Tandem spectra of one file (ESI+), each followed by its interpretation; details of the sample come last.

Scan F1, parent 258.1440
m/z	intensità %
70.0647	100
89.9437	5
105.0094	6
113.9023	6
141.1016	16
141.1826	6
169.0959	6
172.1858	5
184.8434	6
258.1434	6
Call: Likely formula C11H19N3O4 ([M+H]+, ion C11H20N3O4+). Eluted at 6.3 min. Energy setting: 35.
Possible structures for C11H19N3O4 [M+H]+ (probability): 46% Pro-Ala-Ala, CC(NC(=O)C(C)NC(=O)C1CCCN1)C(=O)O | 54% something else
Peaks: 70.0647 = C4H8N+ | 141.1016 = C7H13N2O+ | 169.0959 = C8H13N2O2+ | 258.1434 = C11H20N3O4+ (precursor)

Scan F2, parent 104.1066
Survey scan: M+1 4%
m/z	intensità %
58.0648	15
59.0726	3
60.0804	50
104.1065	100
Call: Ion formula C5H14NO+; adduct and structure open. Possibly formed in the source. Eluted at 6.3 min. Energy setting: 35.
Peaks: 58.0648 = C3H8N+ | 60.0804 = C3H10N+ | 104.1065 = C5H14NO+ (precursor)

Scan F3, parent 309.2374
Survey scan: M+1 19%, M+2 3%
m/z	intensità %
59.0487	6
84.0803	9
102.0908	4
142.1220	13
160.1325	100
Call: Likely formula C14H32N2O5 ([M+H]+, ion C14H33N2O5+). Eluted at 6.4 min. Energy setting: 35.
Possible structures for C14H32N2O5 [M+H]+ (probability): 12% CC(O)CN(CC[N+]([O-])(CC(C)O)CC(C)O)CC(C)O (in silico) | 6% CC(O)CN(CCN(CC(C)O)CC(O)CO)CC(C)O (in silico) | 82% something else
Peaks: 59.0487 = C3H7O+ | 84.0803 = C5H10N+ | 102.0908 = C5H12NO+ | 142.1220 = C8H16NO+ | 160.1325 = C8H18NO2+

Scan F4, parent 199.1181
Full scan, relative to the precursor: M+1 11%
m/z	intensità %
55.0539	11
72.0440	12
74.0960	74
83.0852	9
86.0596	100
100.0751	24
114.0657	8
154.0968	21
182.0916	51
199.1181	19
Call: Ion formula C8H15N4O2+; adduct and structure open. Eluted at 6.4 min. Energy setting: 35.
Peaks: 55.0539 = C4H7+ | 72.0440 = C3H6NO+ | 74.0960 = C4H12N+ | 83.0852 = C6H11+ | 86.0596 = C4H8NO+ | 100.0751 = C5H10NO+ | 114.0657 = C4H8N3O+ | 154.0968 = C7H12N3O+ | 182.0916 = C8H12N3O2+ | 199.1181 = C8H15N4O2+ (precursor)

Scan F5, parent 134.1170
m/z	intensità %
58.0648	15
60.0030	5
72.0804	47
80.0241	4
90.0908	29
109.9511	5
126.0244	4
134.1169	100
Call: Ion formula C6H16NO2+; adduct and structure open. Eluted at 6.6 min. Energy setting: 35.
Possible structures (probability): 46% bis(2-hydroxyethyl)-dimethylazanium, C[N+](C)(CCO)CCO as [M]+ | 3% Ethyl diethanolamine, CCN(CCO)CCO as [M+H]+ | 51% something else
Peaks: 58.0648 = C3H8N+ | 72.0804 = C4H10N+ | 90.0908 = C4H12NO+ | 134.1169 = C6H16NO2+ (precursor)

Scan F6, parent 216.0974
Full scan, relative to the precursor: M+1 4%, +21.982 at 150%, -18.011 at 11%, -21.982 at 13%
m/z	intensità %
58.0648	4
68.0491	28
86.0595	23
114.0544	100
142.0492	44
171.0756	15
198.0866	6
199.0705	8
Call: Likely formula C8H13N3O4 ([M+H]+, ion C8H14N3O4+). Likely class: Carboxylic acids and derivatives. Eluted at 6.7 min. Energy setting: 35.
Possible structures for C8H13N3O4 [M+H]+ (probability): 12% NC(=O)CNC(=O)C1CC(O)CN1C=O (in silico) | 4% NC(=O)CNC(=O)CN1CC(O)CC1=O | 84% something else
Peaks: 68.0491 = C4H6N+ | 86.0595 = C4H8NO+ | 114.0544 = C5H8NO2+ | 142.0492 = C6H8NO3+ | 171.0756 = C7H11N2O3+ | 198.0866 = C8H12N3O3+ | 199.0705 = C8H11N2O4+

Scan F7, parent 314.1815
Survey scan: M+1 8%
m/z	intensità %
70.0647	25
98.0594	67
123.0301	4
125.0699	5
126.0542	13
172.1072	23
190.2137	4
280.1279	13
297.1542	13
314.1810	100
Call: Likely formula C13H23N5O4 ([M+H]+, ion C13H24N5O4+). Eluted at 6.7 min. Energy setting: 35.
Possible structures for C13H23N5O4 [M+H]+ (probability): 15% COC(=O)C(CCCN=C(N)N)NC(=O)C1CCCN1C=O (in silico) | 85% something else
Peaks: 70.0647 = C4H8N+ | 98.0594 = C5H8NO+ | 123.0301 = C4H3N4O+ | 125.0699 = C6H9N2O+ | 126.0542 = C6H8NO2+ | 172.1072 = C7H14N3O2+ | 297.1542 = C13H21N4O4+ | 314.1810 = C13H24N5O4+ (precursor)

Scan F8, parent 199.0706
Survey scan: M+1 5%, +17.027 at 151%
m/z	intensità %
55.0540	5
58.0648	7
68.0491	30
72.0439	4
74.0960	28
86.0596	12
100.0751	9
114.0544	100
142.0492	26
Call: Ion formula C8H11N2O4+; adduct and structure open. Eluted at 6.7 min. Energy setting: 35.
Peaks: 55.0540 = C4H7+ | 58.0648 = C3H8N+ | 68.0491 = C4H6N+ | 72.0439 = C3H6NO+ | 86.0596 = C4H8NO+ | 100.0751 = C5H10NO+ | 114.0544 = C5H8NO2+ | 142.0492 = C6H8NO3+

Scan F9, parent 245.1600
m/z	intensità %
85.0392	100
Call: Ion formula C10H21N4O3+; adduct and structure open. Eluted at 6.7 min. Energy setting: 35.
Peaks: 85.0392 = C3H5N2O+

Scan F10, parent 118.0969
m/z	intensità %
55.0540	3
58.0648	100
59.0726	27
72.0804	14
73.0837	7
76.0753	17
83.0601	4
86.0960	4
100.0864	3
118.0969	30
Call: Ion formula C4H12N3O+; adduct and structure open. Eluted at 6.8 min. Energy setting: 35.
Possible structures for C4H12N3O [M]+ (probability): 30% (carbamoylamino)-trimethylazanium, C[N+](C)(C)NC(N)=O | 70% something else
Peaks: 58.0648 = C3H8N+ | 76.0753 = C3H10NO+ | 118.0969 = C4H12N3O+ (precursor)

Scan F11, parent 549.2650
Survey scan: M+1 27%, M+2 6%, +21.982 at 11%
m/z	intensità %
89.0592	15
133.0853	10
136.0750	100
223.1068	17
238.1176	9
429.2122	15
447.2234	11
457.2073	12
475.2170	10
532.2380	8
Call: Likely formula C25H36N6O8 ([M+H]+, ion C25H37N6O8+). Eluted at 6.8 min. Energy setting: 35.
Peaks: 89.0592 = C4H9O2+ | 133.0853 = C6H13O3+ | 136.0750 = C8H10NO+ | 223.1068 = C11H15N2O3+ | 238.1176 = C11H16N3O3+ | 457.2073 = C23H29N4O6+ | 475.2170 = C23H31N4O7+ | 532.2380 = C25H34N5O8+

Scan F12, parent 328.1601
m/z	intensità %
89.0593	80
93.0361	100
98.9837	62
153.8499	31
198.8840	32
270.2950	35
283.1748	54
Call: Not annotated. Eluted at 6.8 min. Energy setting: 35.

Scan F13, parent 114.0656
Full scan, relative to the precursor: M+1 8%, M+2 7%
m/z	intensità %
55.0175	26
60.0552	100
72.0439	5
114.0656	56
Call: Likely formula C4H7N3O ([M+H]+, ion C4H8N3O+). Eluted at 6.8 min. Energy setting: 35.
Possible structures for C4H7N3O [M+H]+ (probability): 25% N-(diaminomethylidene)prop-2-enamide, C=CC(=O)N=C(N)N | 75% something else
Peaks: 55.0175 = C3H3O+ | 72.0439 = C3H6NO+ | 114.0656 = C4H8N3O+ (precursor)

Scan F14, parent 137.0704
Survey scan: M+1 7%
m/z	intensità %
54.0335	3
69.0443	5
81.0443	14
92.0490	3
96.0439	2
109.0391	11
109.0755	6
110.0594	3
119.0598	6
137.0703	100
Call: Ion formula C7H9N2O+; adduct and structure open. Eluted at 6.8 min. Energy setting: 35.
Peaks: 54.0335 = C3H4N+ | 69.0443 = C3H5N2+ | 81.0443 = C4H5N2+ | 92.0490 = C6H6N+ | 96.0439 = C5H6NO+ | 109.0391 = C5H5N2O+ | 109.0755 = C6H9N2+ | 110.0594 = C6H8NO+ | 119.0598 = C7H7N2+ | 137.0703 = C7H9N2O+ (precursor)

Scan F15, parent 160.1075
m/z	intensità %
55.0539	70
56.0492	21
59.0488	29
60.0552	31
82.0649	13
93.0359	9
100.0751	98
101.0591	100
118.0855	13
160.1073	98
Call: Likely formula C6H13N3O2 ([M+H]+, ion C6H14N3O2+). Eluted at 6.8 min. Energy setting: 35.
Possible structures for C6H13N3O2 [M+H]+ (probability): 31% delta-guanidinovaleric acid, N=C(N)NCCCCC(=O)O | 69% something else
Peaks: 55.0539 = C4H7+ | 56.0492 = C3H6N+ | 59.0488 = C3H7O+ | 82.0649 = C5H8N+ | 100.0751 = C5H10NO+ | 101.0591 = C5H9O2+ | 118.0855 = C5H12NO2+ | 160.1073 = C6H14N3O2+ (precursor)

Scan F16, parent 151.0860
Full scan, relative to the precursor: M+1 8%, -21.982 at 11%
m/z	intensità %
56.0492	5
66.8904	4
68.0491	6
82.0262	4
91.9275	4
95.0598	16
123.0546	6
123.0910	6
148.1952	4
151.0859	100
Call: Ion formula C8H11N2O+; adduct and structure open. Eluted at 6.8 min. Energy setting: 35.
Possible structures for C8H10N2O [M+H]+ (probability): 10% 7,8-Dihydro-3-methylpyrrolo[1,2-a]pyrimidin-2(6H)-one, Cc1cn2c(nc1=O)CCC2 | 90% something else
Peaks: 56.0492 = C3H6N+ | 68.0491 = C4H6N+ | 95.0598 = C5H7N2+ | 123.0546 = C6H7N2O+ | 123.0910 = C7H11N2+ | 151.0859 = C8H11N2O+ (precursor)

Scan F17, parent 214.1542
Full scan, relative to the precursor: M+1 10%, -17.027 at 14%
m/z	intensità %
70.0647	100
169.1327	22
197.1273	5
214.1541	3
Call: Likely formula C10H19N3O2 ([M+H]+, ion C10H20N3O2+). Likely class: Carboxylic acids and derivatives. Eluted at 6.9 min. Energy setting: 35.
Peaks: 70.0647 = C4H8N+ | 169.1327 = C9H17N2O+ | 197.1273 = C10H17N2O2+ | 214.1541 = C10H20N3O2+ (precursor)

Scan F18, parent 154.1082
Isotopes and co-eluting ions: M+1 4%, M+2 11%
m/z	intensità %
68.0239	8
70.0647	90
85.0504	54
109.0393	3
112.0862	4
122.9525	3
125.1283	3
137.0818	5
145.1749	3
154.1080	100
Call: Likely formula C6H11N5 ([M+H]+, ion C6H12N5+). Eluted at 6.9 min. Energy setting: 35.
Possible structures for C6H11N5 [M+H]+ (probability): 6% 6-propyl-1,3,5-triazine-2,4-diamine, CCCc1nc(N)nc(N)n1 | 5% 6-propan-2-yl-1,3,5-triazine-2,4-diamine, CC(C)c1nc(N)nc(N)n1 | 89% something else
Peaks: 70.0647 = C4H8N+ | 112.0862 = C5H10N3+ | 137.0818 = C6H9N4+ | 154.1080 = C6H12N5+ (precursor)

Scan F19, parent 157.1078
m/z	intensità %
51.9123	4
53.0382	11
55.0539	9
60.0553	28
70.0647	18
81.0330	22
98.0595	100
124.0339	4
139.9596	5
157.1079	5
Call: Likely formula C6H12N4O ([M+H]+, ion C6H13N4O+). Eluted at 6.9 min. Energy setting: 35.
Peaks: 53.0382 = C4H5+ | 55.0539 = C4H7+ | 70.0647 = C4H8N+ | 98.0595 = C5H8NO+ | 157.1079 = C6H13N4O+ (precursor)

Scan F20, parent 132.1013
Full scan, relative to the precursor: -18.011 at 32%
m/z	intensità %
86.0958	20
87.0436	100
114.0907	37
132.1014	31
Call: Likely formula C6H13NO2 ([M+H]+, ion C6H14NO2+). Eluted at 6.9 min. Energy setting: 35.
Possible structures for C6H13NO2 [M+H]+ (probability): 50% 4-(dimethylamino)butanoic acid, CN(C)CCCC(=O)O | 50% something else
Peaks: 86.0958 = C5H12N+ | 87.0436 = C4H7O2+ | 114.0907 = C6H12NO+ | 132.1014 = C6H14NO2+ (precursor)

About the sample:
Organism or sample type: Homo sapiens
Instrument: Obitrap ID-X Tribrid
Study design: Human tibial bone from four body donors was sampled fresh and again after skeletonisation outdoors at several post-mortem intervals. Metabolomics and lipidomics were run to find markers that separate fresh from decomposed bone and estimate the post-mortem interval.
Clinical group: deceased body donor
Material: tibial bone
Time: 2-10 days (fresh, pre-placement)
Decomposition stage: Fresh
Method: HILIC, positive ESI, metabolomics
Dataset: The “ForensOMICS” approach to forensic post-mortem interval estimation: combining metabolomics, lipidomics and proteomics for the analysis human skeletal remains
